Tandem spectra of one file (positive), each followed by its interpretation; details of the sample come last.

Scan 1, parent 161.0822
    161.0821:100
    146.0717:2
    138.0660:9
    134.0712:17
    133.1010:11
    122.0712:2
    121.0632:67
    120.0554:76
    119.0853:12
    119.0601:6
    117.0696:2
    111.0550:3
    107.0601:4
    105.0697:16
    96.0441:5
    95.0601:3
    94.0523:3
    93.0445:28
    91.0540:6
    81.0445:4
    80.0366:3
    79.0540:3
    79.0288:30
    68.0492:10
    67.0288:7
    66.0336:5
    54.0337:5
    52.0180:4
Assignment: The ion is C8H9N4+. Retention 10.8 min.
Peak assignments: m/z 52.0180 C3H2N+; m/z 54.0337 C3H4N+; m/z 66.0336 C4H4N+ (loss of C4H5N3); m/z 67.0288 C3H3N2+ (loss of C5H6N2); m/z 68.0492 C4H6N+ (loss of C4H3N3); m/z 79.0288 C4H3N2+ (loss of C4H6N2); m/z 81.0445 C4H5N2+ (loss of C4H4N2); m/z 93.0445 C5H5N2+ (loss of C3H4N2); m/z 95.0601 C5H7N2+ (loss of C3H2N2); m/z 107.0601 C6H7N2+ (loss of C2H2N2); m/z 119.0601 C7H7N2+ (loss of CH2N2); m/z 120.0554 C6H6N3+ (loss of C2H3N); m/z 121.0632 C6H7N3+•; m/z 134.0712 C7H8N3+ (loss of HCN); m/z 161.0821 C8H9N4+ (precursor)

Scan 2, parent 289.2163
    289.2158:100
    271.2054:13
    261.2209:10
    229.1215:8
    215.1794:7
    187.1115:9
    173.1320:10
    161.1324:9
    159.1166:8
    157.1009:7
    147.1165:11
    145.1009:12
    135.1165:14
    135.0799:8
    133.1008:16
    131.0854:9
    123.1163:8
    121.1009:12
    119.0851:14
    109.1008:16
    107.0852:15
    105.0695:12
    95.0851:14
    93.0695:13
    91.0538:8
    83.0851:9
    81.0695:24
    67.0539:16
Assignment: The ion is C19H29O2+. Retention 10.8 min.
Peak assignments: m/z 67.0539 C5H7+; m/z 81.0695 C6H9+; m/z 83.0851 C6H11+; m/z 91.0538 C7H7+; m/z 93.0695 C7H9+; m/z 95.0851 C7H11+; m/z 105.0695 C8H9+; m/z 107.0852 C8H11+; m/z 109.1008 C8H13+; m/z 119.0851 C9H11+; m/z 121.1009 C9H13+; m/z 123.1163 C9H15+; m/z 131.0854 C10H11+; m/z 133.1008 C10H13+; m/z 135.0799 C9H11O+; m/z 135.1165 C10H15+; m/z 145.1009 C11H13+; m/z 147.1165 C11H15+; m/z 157.1009 C12H13+; m/z 159.1166 C12H15+; m/z 161.1324 C12H17+; m/z 173.1320 C13H17+; m/z 187.1115 C13H15O+; m/z 215.1794 C16H23+ (loss of C3H6O2); m/z 261.2209 C18H29O+ (loss of CO); m/z 271.2054 C19H27O+ (loss of H2O); m/z 289.2158 C19H29O2+ (precursor)

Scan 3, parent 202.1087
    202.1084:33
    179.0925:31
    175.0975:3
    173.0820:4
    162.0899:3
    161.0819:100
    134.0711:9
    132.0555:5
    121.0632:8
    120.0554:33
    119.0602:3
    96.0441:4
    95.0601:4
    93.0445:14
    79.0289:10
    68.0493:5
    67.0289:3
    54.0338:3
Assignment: The ion is C10H12N5+. Retention 10.8 min.
Peak assignments: m/z 68.0493 C4H6N+; m/z 79.0289 C4H3N2+; m/z 93.0445 C5H5N2+; m/z 95.0601 C5H7N2+; m/z 120.0554 C6H6N3+ (loss of C4H6N2); m/z 132.0555 C7H6N3+ (loss of C3H6N2); m/z 134.0711 C7H8N3+ (loss of C3H4N2); m/z 161.0819 C8H9N4+ (loss of C2H3N); m/z 202.1084 C10H12N5+ (precursor)

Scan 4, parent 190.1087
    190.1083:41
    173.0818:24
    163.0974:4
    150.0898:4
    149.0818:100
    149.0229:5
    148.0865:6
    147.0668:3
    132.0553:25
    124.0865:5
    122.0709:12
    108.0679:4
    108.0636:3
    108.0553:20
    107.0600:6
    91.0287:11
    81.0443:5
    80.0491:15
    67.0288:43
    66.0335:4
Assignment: The ion is C9H12N5+. Retention 10.8 min.
Peak assignments: m/z 67.0288 C3H3N2+; m/z 80.0491 C5H6N+; m/z 81.0443 C4H5N2+; m/z 91.0287 C5H3N2+ (loss of C4H9N3); m/z 107.0600 C6H7N2+ (loss of C3H5N3); m/z 108.0553 C5H6N3+ (loss of C4H6N2); m/z 122.0709 C6H8N3+ (loss of C3H4N2); m/z 124.0865 C6H10N3+ (loss of C3H2N2); m/z 132.0553 C7H6N3+ (loss of C2H6N2); m/z 148.0865 C8H10N3+ (loss of CH2N2); m/z 149.0818 C7H9N4+ (loss of C2H3N); m/z 163.0974 C8H11N4+ (loss of HCN); m/z 173.0818 C9H9N4+ (loss of NH3); m/z 190.1083 C9H12N5+ (precursor)

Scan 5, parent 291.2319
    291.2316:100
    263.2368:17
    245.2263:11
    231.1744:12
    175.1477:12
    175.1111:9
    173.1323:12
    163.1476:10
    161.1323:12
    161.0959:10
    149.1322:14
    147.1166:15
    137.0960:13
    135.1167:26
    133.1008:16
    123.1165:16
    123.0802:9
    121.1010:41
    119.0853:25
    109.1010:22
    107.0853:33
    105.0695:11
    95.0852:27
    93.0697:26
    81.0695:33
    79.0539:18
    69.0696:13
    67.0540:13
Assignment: The ion is C19H31O2+. Likely class: Fatty Acyls. Retention 10.8 min.
Peak assignments: m/z 67.0540 C5H7+; m/z 69.0696 C5H9+; m/z 79.0539 C6H7+; m/z 81.0695 C6H9+; m/z 93.0697 C7H9+; m/z 95.0852 C7H11+; m/z 105.0695 C8H9+; m/z 107.0853 C8H11+; m/z 109.1010 C8H13+; m/z 119.0853 C9H11+; m/z 121.1010 C9H13+; m/z 123.0802 C8H11O+; m/z 123.1165 C9H15+; m/z 133.1008 C10H13+; m/z 135.1167 C10H15+; m/z 137.0960 C9H13O+; m/z 147.1166 C11H15+; m/z 149.1322 C11H17+; m/z 161.0959 C11H13O+; m/z 161.1323 C12H17+; m/z 163.1476 C12H19+; m/z 173.1323 C13H17+; m/z 175.1111 C12H15O+; m/z 175.1477 C13H19+; m/z 231.1744 C16H23O+ (loss of C3H8O); m/z 245.2263 C18H29+ (loss of CH2O2); m/z 263.2368 C18H31O+ (loss of CO); m/z 291.2316 C19H31O2+ (precursor)

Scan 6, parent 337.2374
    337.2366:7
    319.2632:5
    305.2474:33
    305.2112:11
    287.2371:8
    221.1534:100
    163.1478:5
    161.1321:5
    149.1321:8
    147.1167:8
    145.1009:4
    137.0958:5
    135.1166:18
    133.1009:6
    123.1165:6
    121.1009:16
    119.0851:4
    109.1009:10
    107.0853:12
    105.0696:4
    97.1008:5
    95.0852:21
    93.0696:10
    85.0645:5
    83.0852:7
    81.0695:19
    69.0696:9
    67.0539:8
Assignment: C20H33O4+; most likely C20H32O4 as [M+H]+. No structure assigned. Retention 10.9 min.
Peak assignments: m/z 67.0539 C5H7+; m/z 69.0696 C5H9+; m/z 81.0695 C6H9+; m/z 83.0852 C6H11+; m/z 85.0645 C5H9O+; m/z 93.0696 C7H9+; m/z 95.0852 C7H11+; m/z 97.1008 C7H13+; m/z 107.0853 C8H11+; m/z 109.1009 C8H13+; m/z 119.0851 C9H11+; m/z 121.1009 C9H13+; m/z 123.1165 C9H15+; m/z 133.1009 C10H13+; m/z 135.1166 C10H15+; m/z 137.0958 C9H13O+; m/z 145.1009 C11H13+; m/z 147.1167 C11H15+; m/z 149.1321 C11H17+; m/z 161.1321 C12H17+; m/z 163.1478 C12H19+; m/z 221.1534 C14H21O2+; m/z 305.2112 C19H29O3+ (loss of CH4O); m/z 337.2366 C20H33O4+ (precursor)

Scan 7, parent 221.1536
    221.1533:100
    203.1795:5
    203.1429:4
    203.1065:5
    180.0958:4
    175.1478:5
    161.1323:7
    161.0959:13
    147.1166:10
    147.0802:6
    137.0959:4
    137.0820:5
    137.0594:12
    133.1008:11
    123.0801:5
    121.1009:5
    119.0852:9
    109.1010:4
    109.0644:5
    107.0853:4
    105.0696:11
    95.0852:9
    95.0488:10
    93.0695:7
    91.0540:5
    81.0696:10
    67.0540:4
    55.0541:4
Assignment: The ion is C14H21O2+. Retention 10.9 min.
Peak assignments: m/z 55.0541 C4H7+; m/z 67.0540 C5H7+; m/z 81.0696 C6H9+; m/z 91.0540 C7H7+; m/z 93.0695 C7H9+; m/z 95.0488 C6H7O+; m/z 95.0852 C7H11+; m/z 105.0696 C8H9+; m/z 107.0853 C8H11+; m/z 109.0644 C7H9O+; m/z 109.1010 C8H13+; m/z 119.0852 C9H11+; m/z 121.1009 C9H13+; m/z 123.0801 C8H11O+ (loss of C6H10O); m/z 133.1008 C10H13+ (loss of C4H8O2); m/z 137.0594 C8H9O2+ (loss of C6H12); m/z 137.0959 C9H13O+ (loss of C5H8O); m/z 147.0802 C10H11O+ (loss of C4H10O); m/z 147.1166 C11H15+ (loss of C3H6O2); m/z 161.0959 C11H13O+ (loss of C3H8O); m/z 161.1323 C12H17+ (loss of C2H4O2); m/z 175.1478 C13H19+ (loss of CH2O2); m/z 203.1429 C14H19O+ (loss of H2O); m/z 221.1533 C14H21O2+ (precursor)

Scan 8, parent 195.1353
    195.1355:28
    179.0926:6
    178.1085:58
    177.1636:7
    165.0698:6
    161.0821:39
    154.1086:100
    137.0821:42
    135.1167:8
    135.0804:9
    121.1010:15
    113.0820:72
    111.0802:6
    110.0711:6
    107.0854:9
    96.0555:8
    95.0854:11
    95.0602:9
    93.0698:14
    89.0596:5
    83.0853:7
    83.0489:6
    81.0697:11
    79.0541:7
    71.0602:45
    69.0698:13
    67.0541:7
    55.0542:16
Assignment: The ion is C8H15N6+. Retention 10.8 min.
Peak assignments: m/z 55.0542 C4H7+; m/z 71.0602 C3H7N2+; m/z 95.0602 C5H7N2+; m/z 96.0555 C4H6N3+ (loss of C4H9N3); m/z 110.0711 C5H8N3+ (loss of C3H7N3); m/z 113.0820 C4H9N4+ (loss of C4H6N2); m/z 137.0821 C6H9N4+ (loss of C2H6N2); m/z 154.1086 C6H12N5+ (loss of C2H3N); m/z 178.1085 C8H12N5+ (loss of NH3); m/z 195.1355 C8H15N6+ (precursor)

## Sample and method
Acquired on: Orbitrap Fusion Lumos
Study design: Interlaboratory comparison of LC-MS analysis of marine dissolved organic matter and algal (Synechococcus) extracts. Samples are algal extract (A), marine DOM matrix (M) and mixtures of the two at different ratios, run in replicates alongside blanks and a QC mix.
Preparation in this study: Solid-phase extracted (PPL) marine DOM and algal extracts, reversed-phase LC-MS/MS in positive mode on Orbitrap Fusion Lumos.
Material: marine dissolved organic matter
Method: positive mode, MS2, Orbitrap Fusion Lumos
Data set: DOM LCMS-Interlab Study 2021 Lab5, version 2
